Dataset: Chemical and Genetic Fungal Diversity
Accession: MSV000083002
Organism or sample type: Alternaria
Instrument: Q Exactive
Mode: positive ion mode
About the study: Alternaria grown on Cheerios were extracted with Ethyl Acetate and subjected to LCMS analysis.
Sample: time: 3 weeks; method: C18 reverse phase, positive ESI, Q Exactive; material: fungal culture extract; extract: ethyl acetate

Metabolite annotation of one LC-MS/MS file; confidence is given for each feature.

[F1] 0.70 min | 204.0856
162.113 (158), 162.076 (209, C6H12NO4+ (C2H2O lost)), 145.101 (175), 144.080 (307), 144.065 (535, C6H10NO3+ (C2H4O2 lost)), 139.982 (804), 138.055 (417, C7H8NO2+ (CH6O3 lost)), 132.102 (999, C6H14NO2+ (C2O3 lost)), 128.950 (162), 126.055 (393, C6H8NO2+ (C2H6O3 lost)), 123.080 (159), 105.070 (175), 97.028 (224, C5H5O2+), 86.096 (735, C5H12N+), 85.028 (232, C4H5O2+), 84.044 (170, C4H6NO+), 69.033 (236, C4H5O+), 60.044 (963, C2H6NO+)
Ion formula C8H14NO5+; adduct and structure open. Estimated probability 0.91.
Candidates for C8H15NO6 [M+H-H2O]+, with the chance of each: N-Acetyl-glucopyranosylamine, CC(=O)NC1OC(CO)C(O)C(O)C1O, p=0.16 | CC(=O)NC1OC(C(O)CO)C(O)C1O, p=0.03 | something else, p=0.81

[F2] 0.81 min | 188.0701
188.070 (403, C11H10NO2+ precursor), 170.060 (70, C11H8NO+ (H2O lost)), 170.026 (49), 169.994 (103), 165.982 (40), 147.063 (67), 146.060 (999, C9H8NO+ (C2H2O lost)), 144.080 (194, C10H10N+ (CO2 lost)), 125.096 (81), 123.080 (55), 118.065 (166, C8H8N+ (C3H2O2 lost)), 97.101 (79), 88.021 (43), 83.085 (42), 81.070 (80), 69.033 (45, C4H5O+), 58.065 (55), 57.070 (68)
Ion formula C11H10NO2+; adduct and structure open. Estimated probability 1.00.

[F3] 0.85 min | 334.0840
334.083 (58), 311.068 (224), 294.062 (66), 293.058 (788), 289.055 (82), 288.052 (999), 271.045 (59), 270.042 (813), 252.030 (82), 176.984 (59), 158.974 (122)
Unassigned.
